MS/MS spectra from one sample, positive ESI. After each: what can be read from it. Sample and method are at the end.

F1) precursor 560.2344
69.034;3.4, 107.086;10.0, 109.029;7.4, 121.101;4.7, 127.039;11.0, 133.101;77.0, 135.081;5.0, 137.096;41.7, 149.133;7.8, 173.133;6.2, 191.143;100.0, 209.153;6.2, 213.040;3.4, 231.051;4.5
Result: Likely formula C25H34O13 ([M+NH4]+, ion C25H38NO13+). tR 407 s. Energy setting: 30.
Ranked candidates for C25H34O13 [M+NH4]+: CC1=CC(=O)CC(C)(C)C1C=CC(C)OC1OC(COC(=O)CC(=O)O)C(O)C(OC(=O)CC(=O)O)C1O (in silico) 0.11; none of these 0.89
Peak formulas, by exact mass: 107.086: C8H11+; 109.029: C6H5O2+; 121.101: C9H13+; 127.039: C6H7O3+; 133.101: C10H13+; 135.081: C9H11O+; 137.096: C9H13O+; 149.133: C11H17+; 173.133: C13H17+; 191.143: C13H19O+; 209.153: C13H21O2+; 231.051: C9H11O7+

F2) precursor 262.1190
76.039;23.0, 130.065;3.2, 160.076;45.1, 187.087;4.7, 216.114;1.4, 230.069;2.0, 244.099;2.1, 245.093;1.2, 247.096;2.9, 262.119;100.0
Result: Likely formula C13H15N3O3 ([M+H]+, ion C13H16N3O3+). tR 367 s. Energy setting: 30.
Peak formulas, by exact mass: 76.039: C2H6NO2+; 130.065: C9H8N+; 160.076: C10H10NO+; 187.087: C11H11N2O+ loss of C2H5NO2; 262.119: C13H16N3O3+ (precursor)

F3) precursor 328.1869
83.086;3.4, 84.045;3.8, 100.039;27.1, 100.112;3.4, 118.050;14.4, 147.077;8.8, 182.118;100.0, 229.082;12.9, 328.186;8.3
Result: Likely formula C15H25N3O5 ([M+H]+, ion C15H26N3O5+). Class: Carboxylic acids and derivatives. tR 404 s. Energy setting: 30.
Ranked candidates for C15H25N3O5 [M+H]+: NC(=O)CCC(NC(=O)CCC(=O)NC1CCCCC1)C(=O)O (in silico) 0.22; none of these 0.78
Peak formulas, by exact mass: 100.039: C4H6NO2+; 118.050: C4H8NO3+; 147.077: C5H11N2O3+; 182.118: C10H16NO2+; 229.082: C9H13N2O5+ loss of C6H13N; 328.186: C15H26N3O5+ (precursor)

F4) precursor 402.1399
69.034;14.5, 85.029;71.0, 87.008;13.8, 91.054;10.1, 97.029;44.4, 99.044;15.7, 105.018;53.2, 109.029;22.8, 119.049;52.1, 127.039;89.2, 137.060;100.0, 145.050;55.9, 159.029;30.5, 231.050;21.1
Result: Ion formula C17H24NO10+; adduct and structure open. Class: Organooxygen compounds. tR 397 s. Energy setting: 30.
Peak formulas, by exact mass: 69.034: C4H5O+; 85.029: C4H5O2+; 87.008: C3H3O3+; 91.054: C7H7+; 97.029: C5H5O2+; 99.044: C5H7O2+; 105.018: C3H5O4+; 109.029: C6H5O2+; 119.049: C8H7O+; 127.039: C6H7O3+; 137.060: C8H9O2+; 145.050: C6H9O4+; 159.029: C6H7O5+; 231.050: C9H11O7+

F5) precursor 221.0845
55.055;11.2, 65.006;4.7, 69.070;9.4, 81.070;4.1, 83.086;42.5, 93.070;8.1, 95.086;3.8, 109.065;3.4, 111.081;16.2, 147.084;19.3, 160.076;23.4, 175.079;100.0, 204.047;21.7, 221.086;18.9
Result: Likely formula C9H16O4S ([M+H]+, ion C9H17O4S+). tR 359 s. Energy setting: 30.
Ranked candidates for C9H16O4S [M+H]+: CS(=O)CCCCCCC(=O)C(=O)O (in silico) 0.16; none of these 0.84
Peak formulas, by exact mass: 55.055: C4H7+; 65.006: CH5OS+; 69.070: C5H9+; 81.070: C6H9+; 83.086: C6H11+; 93.070: C7H9+; 111.081: C7H11O+; 147.084: C7H15OS+ loss of C2H2O3; 175.079: C8H15O2S+ loss of CH2O2; 221.086: C9H17O4S+ (precursor)

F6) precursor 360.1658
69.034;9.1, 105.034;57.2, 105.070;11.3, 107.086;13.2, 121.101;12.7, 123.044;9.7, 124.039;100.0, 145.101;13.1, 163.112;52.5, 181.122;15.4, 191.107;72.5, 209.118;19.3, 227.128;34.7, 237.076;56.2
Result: Ion formula C16H26NO8+; adduct and structure open. tR 366 s. Energy setting: 30.
Peak formulas, by exact mass: 69.034: C4H5O+; 105.034: C7H5O+; 105.070: C8H9+; 107.086: C8H11+; 121.101: C9H13+; 123.044: C7H7O2+; 145.101: C11H13+; 163.112: C11H15O+; 181.122: C11H17O2+; 191.107: C12H15O2+; 209.118: C12H17O3+; 227.128: C12H19O4+

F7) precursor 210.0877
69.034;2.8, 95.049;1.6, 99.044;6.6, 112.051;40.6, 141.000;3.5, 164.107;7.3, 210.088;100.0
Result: Ion formula C9H12N3O3+; adduct and structure open. tR 385 s. Energy setting: 30.
Ranked candidates: Deoxycytidine, N=c1ccn(C2CC(O)C(CO)O2)c(O)n1 as [M+H-H2O]+ 0.30; 2',3'-Didehydro-2',3'-dideoxycytidine, Nc1ccn(C2C=CC(CO)O2)c(=O)n1 as [M+H]+ 0.07; none of these 0.63
Peak formulas, by exact mass: 69.034: C4H5O+; 95.049: C6H7O+; 99.044: C5H7O2+; 112.051: C4H6N3O+ loss of C5H6O2; 210.088: C9H12N3O3+ (precursor)

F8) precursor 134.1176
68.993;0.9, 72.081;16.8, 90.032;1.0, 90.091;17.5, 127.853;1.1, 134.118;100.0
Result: Ion formula C6H16NO2+; adduct and structure open. tR 341 s. Energy setting: 30.
Ranked candidates for C6H16NO2 [M]+: bis(2-hydroxyethyl)-dimethylazanium, C[N+](C)(CCO)CCO 0.14; none of these 0.86
Peak formulas, by exact mass: 72.081: C4H10N+ loss of C2H6O2; 90.091: C4H12NO+ loss of C2H4O; 134.118: C6H16NO2+ (precursor)

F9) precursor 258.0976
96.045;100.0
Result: Ion formula C11H16NO6+; adduct and structure open. tR 322 s. Energy setting: 30.
Peak formulas, by exact mass: 96.045: C5H6NO+

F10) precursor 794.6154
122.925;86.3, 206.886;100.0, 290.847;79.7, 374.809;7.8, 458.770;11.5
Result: Unassigned. tR 415 s. Energy setting: 30.

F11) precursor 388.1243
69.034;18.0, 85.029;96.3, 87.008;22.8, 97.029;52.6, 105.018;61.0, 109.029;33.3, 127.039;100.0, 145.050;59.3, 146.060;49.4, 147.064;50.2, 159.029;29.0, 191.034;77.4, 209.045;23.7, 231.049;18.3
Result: Ion formula C16H22NO10+; adduct and structure open. tR 363 s. Energy setting: 30.
Peak formulas, by exact mass: 69.034: C4H5O+; 85.029: C4H5O2+; 87.008: C3H3O3+; 97.029: C5H5O2+; 105.018: C3H5O4+; 109.029: C6H5O2+; 127.039: C6H7O3+; 145.050: C6H9O4+; 159.029: C6H7O5+; 191.034: C10H7O4+; 209.045: C10H9O5+; 231.049: C9H11O7+

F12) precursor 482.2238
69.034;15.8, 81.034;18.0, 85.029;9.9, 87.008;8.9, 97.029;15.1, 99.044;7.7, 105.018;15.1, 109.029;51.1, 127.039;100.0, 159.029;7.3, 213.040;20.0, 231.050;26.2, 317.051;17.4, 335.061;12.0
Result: Likely formula C20H32O12 ([M+NH4]+, ion C20H36NO12+). tR 386 s. Energy setting: 30.
Peak formulas, by exact mass: 69.034: C4H5O+; 81.034: C5H5O+; 85.029: C4H5O2+; 87.008: C3H3O3+; 97.029: C5H5O2+; 99.044: C5H7O2+; 105.018: C3H5O4+; 109.029: C6H5O2+; 127.039: C6H7O3+; 159.029: C6H7O5+; 213.040: C9H9O6+; 231.050: C9H11O7+

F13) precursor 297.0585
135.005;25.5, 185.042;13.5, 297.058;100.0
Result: Likely formula C11H14O8 ([M+Na]+, ion C11H14NaO8+). tR 337 s. Energy setting: 30.
Ranked candidates for C11H14O8 [M+Na]+: Erigeroside, O=c1ccocc1OC1OC(CO)C(O)C(O)C1O 0.49; none of these 0.51
Peak formulas, by exact mass: 135.005: C5H4NaO3+; 185.042: C6H10NaO5+; 297.058: C11H14NaO8+ (precursor)

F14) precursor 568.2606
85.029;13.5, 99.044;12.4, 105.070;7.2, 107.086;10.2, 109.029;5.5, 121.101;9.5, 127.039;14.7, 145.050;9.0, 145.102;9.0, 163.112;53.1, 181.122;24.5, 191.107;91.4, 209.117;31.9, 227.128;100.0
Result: Likely formula C24H38O14 ([M+NH4]+, ion C24H42NO14+). tR 367 s. Energy setting: 30.
Peak formulas, by exact mass: 85.029: C4H5O2+; 99.044: C5H7O2+; 105.070: C8H9+; 107.086: C8H11+; 109.029: C6H5O2+; 121.101: C9H13+; 127.039: C6H7O3+; 145.050: C6H9O4+; 145.102: C11H13+; 163.112: C11H15O+; 181.122: C11H17O2+; 191.107: C12H15O2+; 209.117: C12H17O3+; 227.128: C12H19O4+

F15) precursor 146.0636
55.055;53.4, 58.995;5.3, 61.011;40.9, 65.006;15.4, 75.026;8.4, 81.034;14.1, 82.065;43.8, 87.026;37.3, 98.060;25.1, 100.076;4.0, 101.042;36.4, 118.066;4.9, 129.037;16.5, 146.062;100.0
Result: Not annotated. tR 358 s. Energy setting: 30.

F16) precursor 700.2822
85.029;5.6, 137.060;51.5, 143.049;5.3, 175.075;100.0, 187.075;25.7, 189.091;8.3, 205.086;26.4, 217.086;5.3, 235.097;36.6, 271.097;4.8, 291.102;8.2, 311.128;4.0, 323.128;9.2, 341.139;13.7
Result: Neutral formula C32H42O16 ([M+NH4]+); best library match Pinoresinol diglucoside, SMILES COc1cc(C2OCC3C(c4ccc(OC5OC(CO)C(O)C(O)C5O)c(OC)c4)OCC23)ccc1OC1OC(CO)C(O)C(O)C1O. Isomers are not excluded. Belongs to Lignans, neolignans and related compounds > Lignan glycosides. tR 394 s. Energy setting: 30.
Peak formulas, by exact mass: 85.029: C4H5O2+; 137.060: C8H9O2+; 143.049: C10H7O+; 175.075: C11H11O2+; 187.075: C12H11O2+; 189.091: C12H13O2+; 205.086: C12H13O3+; 217.086: C13H13O3+; 235.097: C13H15O4+; 271.097: C16H15O4+; 291.102: C19H15O3+; 311.128: C19H19O4+; 323.128: C20H19O4+; 341.139: C20H21O5+

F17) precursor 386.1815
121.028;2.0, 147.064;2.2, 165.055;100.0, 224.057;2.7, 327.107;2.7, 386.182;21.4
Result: Likely formula C18H28NO8 ([M]+, ion C18H28NO8+). Class: Benzene and substituted derivatives. tR 403 s. Energy setting: 30.
Ranked candidates for C18H28NO8 [M]+: C[N+](C)(C)CCOC(=O)c1ccc(OC2OC(CO)C(O)C(O)C2O)cc1 (in silico) 0.17; C[N+](C)(C)CCOC(=O)c1ccccc1OC1OC(CO)C(O)C(O)C1O (in silico) 0.04; none of these 0.79
Peak formulas, by exact mass: 165.055: C9H9O3+; 386.182: C18H28NO8+ (precursor)

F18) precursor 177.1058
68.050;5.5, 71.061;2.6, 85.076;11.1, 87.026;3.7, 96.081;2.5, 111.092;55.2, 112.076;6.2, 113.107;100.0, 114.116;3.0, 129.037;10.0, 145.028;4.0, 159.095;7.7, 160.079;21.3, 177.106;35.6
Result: Ion formula C7H17N2OS+; adduct and structure open. tR 389 s. Energy setting: 30.
Ranked candidates for C7H16N2OS [M+H]+: CSCCCCCC(N)=NO (in silico) 0.08; C[S+]([O-])CCCCCC(=N)N (in silico) 0.08; none of these 0.84
Peak formulas, by exact mass: 68.050: C4H6N+; 85.076: C4H9N2+ loss of C3H8OS; 111.092: C6H11N2+ loss of CH6OS; 112.076: C6H10NO+ loss of CH7NS; 113.107: C6H13N2+ loss of CH4OS; 159.095: C7H15N2S+ loss of H2O; 160.079: C7H14NOS+ loss of NH3; 177.106: C7H17N2OS+ (precursor)

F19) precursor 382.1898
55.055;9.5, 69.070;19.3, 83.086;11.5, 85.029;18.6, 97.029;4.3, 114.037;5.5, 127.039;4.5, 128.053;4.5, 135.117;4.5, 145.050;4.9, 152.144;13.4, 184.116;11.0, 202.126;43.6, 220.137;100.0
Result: Ion formula C16H32NO7S+; adduct and structure open. tR 353 s. Energy setting: 30.
Peak formulas, by exact mass: 55.055: C4H7+; 69.070: C5H9+; 83.086: C6H11+; 85.029: C4H5O2+; 97.029: C5H5O2+; 114.037: C5H8NS+; 127.039: C6H7O3+; 128.053: C6H10NS+; 135.117: C10H15+; 145.050: C6H9O4+; 152.144: C10H18N+; 184.116: C10H18NS+; 202.126: C10H20NOS+; 220.137: C10H22NO2S+

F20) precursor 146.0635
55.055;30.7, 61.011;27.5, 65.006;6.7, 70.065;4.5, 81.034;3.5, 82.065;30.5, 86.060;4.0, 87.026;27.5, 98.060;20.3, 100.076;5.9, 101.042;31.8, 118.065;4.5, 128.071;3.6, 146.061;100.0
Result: Not annotated. tR 362 s. Energy setting: 30.

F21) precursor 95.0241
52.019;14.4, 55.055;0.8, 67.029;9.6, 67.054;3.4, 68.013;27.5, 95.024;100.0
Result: Ion formula C4H3N2O+; adduct and structure open. tR 340 s. Energy setting: 30.
Peak formulas, by exact mass: 52.019: C3H2N+ loss of HNCO; 67.029: C3H3N2+ loss of CO; 68.013: C3H2NO+ loss of HCN; 95.024: C4H3N2O+ (precursor)

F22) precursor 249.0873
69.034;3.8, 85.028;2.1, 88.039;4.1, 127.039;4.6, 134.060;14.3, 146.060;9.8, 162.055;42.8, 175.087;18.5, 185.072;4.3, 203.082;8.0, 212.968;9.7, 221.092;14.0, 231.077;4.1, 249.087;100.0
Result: Likely formula C12H12N2O4 ([M+H]+, ion C12H13N2O4+). tR 393 s. Energy setting: 30.
Ranked candidates for C12H12N2O4 [M+H]+: 2-formamido-3-(5-hydroxy-1H-indol-3-yl)propanoic acid, O=CNC(Cc1c[nH]c2ccc(O)cc12)C(=O)O 0.43; none of these 0.57
Peak formulas, by exact mass: 69.034: C4H5O+; 85.028: C4H5O2+; 88.039: C3H6NO2+; 127.039: C6H7O3+; 134.060: C8H8NO+; 146.060: C9H8NO+; 162.055: C9H8NO2+ loss of C3H5NO2; 175.087: C10H11N2O+ loss of C2H2O3; 185.072: C11H9N2O+ loss of CH2O2 + H2O; 203.082: C11H11N2O2+ loss of CH2O2; 221.092: C11H13N2O3+ loss of CO; 231.077: C12H11N2O3+ loss of H2O; 249.087: C12H13N2O4+ (precursor)

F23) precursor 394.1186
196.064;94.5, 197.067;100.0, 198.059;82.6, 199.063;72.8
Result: Unassigned. tR 372 s. Energy setting: 30.

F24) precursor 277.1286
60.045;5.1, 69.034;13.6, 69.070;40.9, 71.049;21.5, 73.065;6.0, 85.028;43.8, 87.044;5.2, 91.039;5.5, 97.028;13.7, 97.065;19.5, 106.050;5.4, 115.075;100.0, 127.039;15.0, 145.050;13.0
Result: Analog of 4,4-dimethyl-3-[(2S,3R,4S,5S,6R)-3,4,5-trihydroxy-6-(hydroxymethyl)oxan-2-yl]oxyoxolan-2-one (CC1(C)COC(=O)C1OC1OC(CO)C(O)C(O)C1O); mass difference -15.9949, -O. Likely C12H20O7, observed as [M+H]+. Treat the relationship as a lead only. tR 351 s. Energy setting: 30.
Peak formulas, by exact mass: 69.034: C4H5O+; 69.070: C5H9+; 71.049: C4H7O+; 85.028: C4H5O2+; 87.044: C4H7O2+; 91.039: C3H7O3+; 97.028: C5H5O2+; 97.065: C6H9O+; 115.075: C6H11O2+; 127.039: C6H7O3+; 145.050: C6H9O4+

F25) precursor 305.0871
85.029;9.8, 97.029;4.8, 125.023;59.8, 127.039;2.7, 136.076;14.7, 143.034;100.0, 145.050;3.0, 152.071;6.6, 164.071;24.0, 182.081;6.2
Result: Likely formula C12H16O9 ([M+H]+, ion C12H17O9+). tR 350 s. Energy setting: 30.
Peak formulas, by exact mass: 85.029: C4H5O2+; 97.029: C5H5O2+; 125.023: C6H5O3+; 143.034: C6H7O4+

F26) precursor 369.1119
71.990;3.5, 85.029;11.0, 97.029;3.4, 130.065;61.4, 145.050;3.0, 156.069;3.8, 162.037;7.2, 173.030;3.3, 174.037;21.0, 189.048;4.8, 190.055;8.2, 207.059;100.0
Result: Ion formula C16H21N2O6S+; adduct and structure open. tR 362 s. Energy setting: 30.
Peak formulas, by exact mass: 85.029: C4H5O2+; 130.065: C9H8N+; 162.037: C9H8NS+; 174.037: C10H8NS+; 189.048: C10H9N2S+; 207.059: C10H11N2OS+

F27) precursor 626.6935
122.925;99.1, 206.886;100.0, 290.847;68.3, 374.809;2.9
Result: Unknown. tR 414 s. Energy setting: 30.

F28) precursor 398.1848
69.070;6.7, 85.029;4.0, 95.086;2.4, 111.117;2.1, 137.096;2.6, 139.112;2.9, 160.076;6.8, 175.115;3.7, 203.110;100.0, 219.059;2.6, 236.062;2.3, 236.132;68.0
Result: Best ion formula, uncertain: C16H32NO8S+. tR 358 s. Energy setting: 30.
Peak formulas, by exact mass: 69.070: C5H9+; 85.029: C4H5O2+; 160.076: C10H10NO+; 203.110: C10H19O2S+; 236.132: C10H22NO3S+

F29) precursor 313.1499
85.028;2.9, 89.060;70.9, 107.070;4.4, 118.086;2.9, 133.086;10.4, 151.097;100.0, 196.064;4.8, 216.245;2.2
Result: Likely formula C12H24O9 ([M+H]+, ion C12H25O9+). tR 393 s. Energy setting: 30.
Ranked candidates for C12H24O9 [M+H]+: OCCOCCOCCOC1OC(CO)C(O)C(O)C1O (in silico) 0.20; none of these 0.80
Peak formulas, by exact mass: 89.060: C4H9O2+; 107.070: C4H11O3+; 133.086: C6H13O3+; 151.097: C6H15O4+

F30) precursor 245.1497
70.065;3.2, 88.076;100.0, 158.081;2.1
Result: Ion formula C11H21N2O4+; adduct and structure open. tR 333 s. Energy setting: 30.
Peak formulas, by exact mass: 88.076: C4H10NO+

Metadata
Source: Arabidopsis thaliana
MS platform: Thermo Q Exactive HF hybrid Orbitrap
Method: HILIC amide, positive mode
Material: plant tissue
Study: Arabidopsis Nit1 knockout metabolomics
